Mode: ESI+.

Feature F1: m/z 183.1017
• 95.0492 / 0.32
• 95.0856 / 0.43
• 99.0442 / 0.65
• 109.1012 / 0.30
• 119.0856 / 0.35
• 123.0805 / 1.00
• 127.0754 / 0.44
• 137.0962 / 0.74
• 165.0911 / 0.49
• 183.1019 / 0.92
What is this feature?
The ion is C10H15O3+. Estimated probability 1.00. It comes off at 1.5 min.

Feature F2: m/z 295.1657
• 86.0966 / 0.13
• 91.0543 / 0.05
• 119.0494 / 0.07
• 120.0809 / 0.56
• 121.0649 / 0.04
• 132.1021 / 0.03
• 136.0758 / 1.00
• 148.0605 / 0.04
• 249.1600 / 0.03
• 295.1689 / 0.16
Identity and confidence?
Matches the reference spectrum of H-Tyr-Leu-OH. Formula C15H22N2O4, ion [M+H]+, structure CC(C)CC(NC(=O)C(N)Cc1ccc(O)cc1)C(=O)O. Stereochemistry is not determined. Class: Organic acids and derivatives > Carboxylic acids and derivatives. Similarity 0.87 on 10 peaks. It comes off at 1.7 min.

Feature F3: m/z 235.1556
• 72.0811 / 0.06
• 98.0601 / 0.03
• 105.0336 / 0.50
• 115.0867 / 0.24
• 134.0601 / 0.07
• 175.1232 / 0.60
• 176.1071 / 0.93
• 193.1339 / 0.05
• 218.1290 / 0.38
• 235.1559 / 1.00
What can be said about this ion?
The ion is C12H19N4O+. Likely class: Benzene and substituted derivatives. Estimated probability 1.00. It comes off at 1.7 min.

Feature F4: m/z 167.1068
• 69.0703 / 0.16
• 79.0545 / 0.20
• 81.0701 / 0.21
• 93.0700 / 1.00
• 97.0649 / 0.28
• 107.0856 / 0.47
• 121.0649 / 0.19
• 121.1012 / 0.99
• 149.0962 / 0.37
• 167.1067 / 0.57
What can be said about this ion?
The ion is C10H15O2+. Estimated probability 1.00. It comes off at 1.5 min.

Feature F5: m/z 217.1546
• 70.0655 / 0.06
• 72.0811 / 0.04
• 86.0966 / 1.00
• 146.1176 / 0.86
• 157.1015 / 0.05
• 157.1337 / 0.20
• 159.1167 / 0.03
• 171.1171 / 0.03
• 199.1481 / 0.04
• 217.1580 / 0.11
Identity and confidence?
C10H21N2O3+; most likely C10H20N2O3 as [M+H]+. No structure assigned. Likely class: Carboxylic acids and derivatives. Estimated probability 0.97. It comes off at 1.9 min.

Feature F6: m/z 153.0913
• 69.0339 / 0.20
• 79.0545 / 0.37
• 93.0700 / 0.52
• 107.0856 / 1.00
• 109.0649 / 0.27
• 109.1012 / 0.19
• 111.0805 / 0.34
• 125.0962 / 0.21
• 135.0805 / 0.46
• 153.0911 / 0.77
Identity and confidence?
The ion is C9H13O2+. Estimated probability 1.00. It comes off at 1.4 min.

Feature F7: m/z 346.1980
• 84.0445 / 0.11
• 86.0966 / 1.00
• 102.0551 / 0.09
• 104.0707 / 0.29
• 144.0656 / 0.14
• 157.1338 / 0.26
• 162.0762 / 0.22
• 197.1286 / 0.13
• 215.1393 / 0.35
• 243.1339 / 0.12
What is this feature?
C15H28N3O6+; most likely C15H27N3O6 as [M+H]+. No structure assigned. Estimated probability 0.94. It comes off at 1.9 min.

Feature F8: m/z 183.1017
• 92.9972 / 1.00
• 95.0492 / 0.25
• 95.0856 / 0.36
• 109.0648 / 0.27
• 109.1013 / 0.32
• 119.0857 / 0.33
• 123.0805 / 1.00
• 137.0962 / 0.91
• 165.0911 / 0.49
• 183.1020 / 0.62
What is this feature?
The ion is C10H15O3+. Estimated probability 1.00. It comes off at 1.2 min.

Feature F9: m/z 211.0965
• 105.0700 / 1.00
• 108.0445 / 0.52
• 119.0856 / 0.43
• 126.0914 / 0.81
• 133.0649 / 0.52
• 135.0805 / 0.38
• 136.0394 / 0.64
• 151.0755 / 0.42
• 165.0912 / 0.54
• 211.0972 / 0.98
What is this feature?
The ion is C11H15O4+. Estimated probability 1.00. It comes off at 1.9 min.

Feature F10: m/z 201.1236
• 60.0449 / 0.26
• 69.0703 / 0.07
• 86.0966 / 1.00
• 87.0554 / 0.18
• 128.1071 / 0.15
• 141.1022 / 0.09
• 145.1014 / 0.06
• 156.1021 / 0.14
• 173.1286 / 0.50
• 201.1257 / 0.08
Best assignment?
The ion is C9H17N2O3+. Likely class: Carboxylic acids and derivatives. Estimated probability 1.00. It comes off at 1.8 min.

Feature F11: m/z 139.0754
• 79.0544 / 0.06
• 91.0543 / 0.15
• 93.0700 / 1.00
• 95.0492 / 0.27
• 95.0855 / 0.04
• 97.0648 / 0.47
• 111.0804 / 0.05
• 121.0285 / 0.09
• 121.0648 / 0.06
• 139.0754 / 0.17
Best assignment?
The ion is C8H11O2+. Estimated probability 1.00. It comes off at 1.4 min.

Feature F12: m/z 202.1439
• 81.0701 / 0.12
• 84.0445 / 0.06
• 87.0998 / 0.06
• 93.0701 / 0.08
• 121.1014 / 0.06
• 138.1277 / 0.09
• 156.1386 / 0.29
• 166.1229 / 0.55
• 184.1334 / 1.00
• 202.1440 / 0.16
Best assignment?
C10H20NO3+; most likely C10H19NO3 as [M+H]+. No structure assigned. Estimated probability 0.80. It comes off at 1.9 min.
Possible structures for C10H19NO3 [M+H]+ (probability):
10% 10-amino-9-oxodecanoic acid, NCC(=O)CCCCCCCC(=O)O
90% none of these

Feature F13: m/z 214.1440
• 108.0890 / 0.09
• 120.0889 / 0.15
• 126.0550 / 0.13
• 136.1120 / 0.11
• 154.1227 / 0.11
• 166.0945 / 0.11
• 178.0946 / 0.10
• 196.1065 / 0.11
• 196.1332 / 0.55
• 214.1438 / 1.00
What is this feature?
The ion is C11H20NO3+. Estimated probability 0.98. It comes off at 1.3 min.

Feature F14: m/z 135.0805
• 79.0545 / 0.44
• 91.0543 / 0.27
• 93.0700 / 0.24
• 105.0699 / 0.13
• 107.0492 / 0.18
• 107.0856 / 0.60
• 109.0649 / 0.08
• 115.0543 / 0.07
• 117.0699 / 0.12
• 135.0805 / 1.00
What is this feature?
The ion is C9H11O+. Estimated probability 1.00. It comes off at 1.5 min.

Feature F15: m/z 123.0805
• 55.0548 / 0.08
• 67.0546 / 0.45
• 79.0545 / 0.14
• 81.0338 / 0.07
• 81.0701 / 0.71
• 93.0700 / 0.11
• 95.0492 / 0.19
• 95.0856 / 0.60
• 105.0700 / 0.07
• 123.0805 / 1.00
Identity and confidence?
The ion is C8H11O+. Estimated probability 1.00. It comes off at 1.5 min.

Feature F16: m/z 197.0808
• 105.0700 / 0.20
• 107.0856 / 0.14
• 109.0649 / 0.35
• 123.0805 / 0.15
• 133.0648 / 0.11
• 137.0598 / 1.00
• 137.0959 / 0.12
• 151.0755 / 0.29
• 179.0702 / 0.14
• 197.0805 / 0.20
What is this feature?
C10H13O4+; most likely C10H12O4 as [M+H]+. No structure assigned. Estimated probability 0.89. It comes off at 1.3 min.

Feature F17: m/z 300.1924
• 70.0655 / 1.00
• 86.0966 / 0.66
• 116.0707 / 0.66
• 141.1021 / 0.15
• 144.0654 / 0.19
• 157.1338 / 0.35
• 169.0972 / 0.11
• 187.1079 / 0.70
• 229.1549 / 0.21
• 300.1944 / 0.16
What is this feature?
C14H26N3O4+; most likely C14H25N3O4 as [M+H]+. No structure assigned. Estimated probability 0.96. It comes off at 1.5 min.

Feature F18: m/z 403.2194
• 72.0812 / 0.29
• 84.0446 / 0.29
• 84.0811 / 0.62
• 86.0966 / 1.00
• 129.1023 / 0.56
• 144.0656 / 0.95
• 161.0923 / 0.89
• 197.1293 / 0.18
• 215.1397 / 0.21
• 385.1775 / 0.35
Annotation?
C17H31N4O7+; most likely C17H30N4O7 as [M+H]+. No structure assigned. Estimated probability 0.98. It comes off at 1.3 min.

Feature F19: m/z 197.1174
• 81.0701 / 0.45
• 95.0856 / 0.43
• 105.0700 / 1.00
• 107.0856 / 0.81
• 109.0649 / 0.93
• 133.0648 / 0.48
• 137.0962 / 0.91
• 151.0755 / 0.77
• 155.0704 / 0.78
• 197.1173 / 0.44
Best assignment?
C11H17O3+; most likely C11H16O3 as [M+H]+. No structure assigned. Estimated probability 0.77. It comes off at 1.7 min.

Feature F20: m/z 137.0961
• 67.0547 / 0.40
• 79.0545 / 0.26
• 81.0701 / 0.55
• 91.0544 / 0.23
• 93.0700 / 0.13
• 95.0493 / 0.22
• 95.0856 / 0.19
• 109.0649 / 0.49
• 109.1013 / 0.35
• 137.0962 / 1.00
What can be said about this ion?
The ion is C9H13O+. Estimated probability 1.00. It comes off at 1.4 min.

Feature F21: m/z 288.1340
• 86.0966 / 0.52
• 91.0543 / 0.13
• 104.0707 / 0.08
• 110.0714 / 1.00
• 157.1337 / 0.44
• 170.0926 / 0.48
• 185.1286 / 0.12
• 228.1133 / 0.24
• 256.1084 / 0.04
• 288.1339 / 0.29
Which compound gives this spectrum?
The ion is C15H18N3O3+. Estimated probability 0.98. It comes off at 1.7 min.

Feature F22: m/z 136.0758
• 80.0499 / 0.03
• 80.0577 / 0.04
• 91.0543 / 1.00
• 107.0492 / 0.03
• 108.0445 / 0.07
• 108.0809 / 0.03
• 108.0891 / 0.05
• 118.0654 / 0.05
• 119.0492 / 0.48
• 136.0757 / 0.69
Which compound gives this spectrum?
The ion is C8H10NO+. May be an in-source fragment. Estimated probability 1.00. It comes off at 1.3 min.

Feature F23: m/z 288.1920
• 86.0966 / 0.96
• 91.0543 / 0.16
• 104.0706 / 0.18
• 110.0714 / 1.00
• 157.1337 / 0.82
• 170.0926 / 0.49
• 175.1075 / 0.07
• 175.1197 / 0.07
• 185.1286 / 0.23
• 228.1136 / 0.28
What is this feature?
C13H26N3O4+; most likely C13H25N3O4 as [M+H]+. No structure assigned. Estimated probability 0.98. It comes off at 1.6 min.

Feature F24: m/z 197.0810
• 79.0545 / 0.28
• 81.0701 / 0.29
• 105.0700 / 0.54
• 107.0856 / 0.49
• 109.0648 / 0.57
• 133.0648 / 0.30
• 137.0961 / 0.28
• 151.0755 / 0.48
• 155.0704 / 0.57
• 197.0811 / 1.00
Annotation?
C10H13O4+; most likely C10H12O4 as [M+H]+. No structure assigned. Estimated probability 0.79. It comes off at 1.7 min.
Possible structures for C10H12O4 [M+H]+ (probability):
14% Cantharidin, CC12C(=O)OC(=O)C1(C)C1CCC2O1
3% 6-methyl-3,9-dioxatricyclo[5.3.1.04,11]undecane-2,10-dione, CC1CC2OC(=O)C3C(=O)OCC1C23
83% none of these

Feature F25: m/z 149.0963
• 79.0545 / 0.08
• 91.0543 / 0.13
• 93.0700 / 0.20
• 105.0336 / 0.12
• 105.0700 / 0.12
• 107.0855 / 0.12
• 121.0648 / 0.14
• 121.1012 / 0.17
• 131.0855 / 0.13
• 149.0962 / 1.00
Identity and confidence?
The ion is C10H13O+. May be an in-source fragment. Estimated probability 1.00. It comes off at 1.8 min.

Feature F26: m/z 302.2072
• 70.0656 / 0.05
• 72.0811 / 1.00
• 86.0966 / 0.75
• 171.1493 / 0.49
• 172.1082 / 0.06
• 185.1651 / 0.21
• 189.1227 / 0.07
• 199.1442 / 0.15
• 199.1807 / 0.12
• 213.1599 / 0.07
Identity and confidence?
C14H28N3O4+; most likely C14H27N3O4 as [M+H]+. No structure assigned. Likely class: Polypeptides. Estimated probability 0.97. It comes off at 1.3 min.

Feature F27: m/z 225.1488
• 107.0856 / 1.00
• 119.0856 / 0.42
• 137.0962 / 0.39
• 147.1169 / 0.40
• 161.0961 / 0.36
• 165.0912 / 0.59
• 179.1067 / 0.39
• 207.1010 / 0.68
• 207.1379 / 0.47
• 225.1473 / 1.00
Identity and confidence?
C13H21O3+; most likely C13H20O3 as [M+H]+. No structure assigned. Estimated probability 0.91. It comes off at 1.4 min.

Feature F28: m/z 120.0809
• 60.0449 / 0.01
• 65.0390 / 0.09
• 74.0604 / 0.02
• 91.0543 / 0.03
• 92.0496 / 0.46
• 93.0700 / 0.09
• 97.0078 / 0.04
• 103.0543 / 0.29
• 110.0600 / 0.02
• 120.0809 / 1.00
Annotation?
The ion is C8H10N+. May be an in-source fragment. Estimated probability 1.00. It comes off at 2.0 min.

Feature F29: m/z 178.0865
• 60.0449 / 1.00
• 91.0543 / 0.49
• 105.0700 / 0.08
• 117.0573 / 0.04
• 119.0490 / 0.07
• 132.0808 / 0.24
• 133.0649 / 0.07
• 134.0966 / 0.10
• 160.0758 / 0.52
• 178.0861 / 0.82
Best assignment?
The ion is C10H12NO2+. Estimated probability 1.00. It comes off at 1.7 min.
Possible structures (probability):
9% benzylpenilloaldehyde, O=CCNC(=O)Cc1ccccc1 as [M+H]+
7% NCCOC(=O)C(O)c1ccccc1 as [M+H-H2O]+ (in silico)
84% none of these

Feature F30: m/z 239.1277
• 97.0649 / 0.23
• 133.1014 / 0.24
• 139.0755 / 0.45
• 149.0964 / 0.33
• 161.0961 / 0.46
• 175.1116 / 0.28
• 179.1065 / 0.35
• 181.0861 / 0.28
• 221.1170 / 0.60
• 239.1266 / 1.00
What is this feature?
C13H19O4+; most likely C13H18O4 as [M+H]+. No structure assigned. Estimated probability 0.92. It comes off at 1.7 min.

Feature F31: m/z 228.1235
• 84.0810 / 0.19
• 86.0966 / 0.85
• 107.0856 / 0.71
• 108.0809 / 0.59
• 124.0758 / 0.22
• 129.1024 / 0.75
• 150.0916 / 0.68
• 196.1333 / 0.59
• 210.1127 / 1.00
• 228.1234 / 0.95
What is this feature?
The ion is C11H18NO4+. Estimated probability 0.92. It comes off at 1.2 min.

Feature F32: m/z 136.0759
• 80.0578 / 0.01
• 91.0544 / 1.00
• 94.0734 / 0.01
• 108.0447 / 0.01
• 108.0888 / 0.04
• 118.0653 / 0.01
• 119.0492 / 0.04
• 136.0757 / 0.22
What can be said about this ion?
The ion is C8H10NO+. Likely class: Benzene and substituted derivatives. Estimated probability 1.00. It comes off at 1.7 min.

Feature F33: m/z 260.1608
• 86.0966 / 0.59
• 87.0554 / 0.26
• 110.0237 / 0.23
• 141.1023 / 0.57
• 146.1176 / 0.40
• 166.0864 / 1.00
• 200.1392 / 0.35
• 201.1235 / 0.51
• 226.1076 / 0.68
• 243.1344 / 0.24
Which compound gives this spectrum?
C11H22N3O4+; most likely C11H21N3O4 as [M+H]+. No structure assigned. Likely class: Carboxylic acids and derivatives. Estimated probability 0.99. It comes off at 1.7 min.
Possible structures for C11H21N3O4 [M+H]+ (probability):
10% CCC(C)C(NC(=O)C(N)CC(N)=O)C(=O)OC (in silico)
90% none of these

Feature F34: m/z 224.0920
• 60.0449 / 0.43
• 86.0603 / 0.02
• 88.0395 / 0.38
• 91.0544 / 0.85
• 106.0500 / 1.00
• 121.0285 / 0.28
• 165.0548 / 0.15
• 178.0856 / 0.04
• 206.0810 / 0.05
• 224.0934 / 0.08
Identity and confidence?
C11H14NO4+; most likely C11H13NO4 as [M+H]+. No structure assigned. Estimated probability 0.98. It comes off at 1.5 min.
Possible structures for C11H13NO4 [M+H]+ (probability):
22% phenylacetylserine, O=C(Cc1ccccc1)NC(CO)C(=O)O
78% none of these

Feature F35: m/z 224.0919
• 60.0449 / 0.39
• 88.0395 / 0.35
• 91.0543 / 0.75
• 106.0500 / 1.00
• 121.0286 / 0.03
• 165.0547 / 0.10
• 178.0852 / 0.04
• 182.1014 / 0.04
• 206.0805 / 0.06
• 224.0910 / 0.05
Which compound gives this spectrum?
C11H14NO4+; most likely C11H13NO4 as [M+H]+. No structure assigned. Likely class: Carboxylic acids and derivatives. Estimated probability 0.99. It comes off at 1.9 min.
Possible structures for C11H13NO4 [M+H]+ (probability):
23% phenylacetylserine, O=C(Cc1ccccc1)NC(CO)C(=O)O
77% none of these

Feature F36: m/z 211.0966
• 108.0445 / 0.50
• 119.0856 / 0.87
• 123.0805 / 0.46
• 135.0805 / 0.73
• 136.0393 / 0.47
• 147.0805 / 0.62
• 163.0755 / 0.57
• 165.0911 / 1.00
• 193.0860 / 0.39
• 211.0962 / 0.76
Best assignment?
The ion is C11H15O4+. Estimated probability 1.00. It comes off at 1.5 min.

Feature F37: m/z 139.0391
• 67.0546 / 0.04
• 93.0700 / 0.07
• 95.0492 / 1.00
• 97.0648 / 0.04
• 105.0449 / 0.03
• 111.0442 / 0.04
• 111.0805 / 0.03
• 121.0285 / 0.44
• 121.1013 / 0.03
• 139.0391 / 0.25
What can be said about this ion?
C7H7O3+; most likely C7H6O3 as [M+H]+. No structure assigned. Likely class: Benzene and substituted derivatives. Estimated probability 0.95. It comes off at 1.3 min.
Possible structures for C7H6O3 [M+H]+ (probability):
39% 4-Hydroxybenzoic acid, O=C(O)c1ccc(O)cc1
12% 3-hydroxybenzoic acid, O=C(O)c1cccc(O)c1
3% Salicylic acid, O=C(O)c1ccccc1O
46% none of these

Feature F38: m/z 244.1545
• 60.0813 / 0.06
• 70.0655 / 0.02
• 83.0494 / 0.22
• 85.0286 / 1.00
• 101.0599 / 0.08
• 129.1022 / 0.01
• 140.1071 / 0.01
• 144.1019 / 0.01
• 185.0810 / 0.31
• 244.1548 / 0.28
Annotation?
Lipid CAR 5:1 (C12H22NO4, [M]+), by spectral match. Double-bond position and branching are not determined. Belongs to acylcarnitine. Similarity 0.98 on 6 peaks. It comes off at 1.2 min.

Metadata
Source given for the study: environmental samples
MS platform: Q Exactive
Study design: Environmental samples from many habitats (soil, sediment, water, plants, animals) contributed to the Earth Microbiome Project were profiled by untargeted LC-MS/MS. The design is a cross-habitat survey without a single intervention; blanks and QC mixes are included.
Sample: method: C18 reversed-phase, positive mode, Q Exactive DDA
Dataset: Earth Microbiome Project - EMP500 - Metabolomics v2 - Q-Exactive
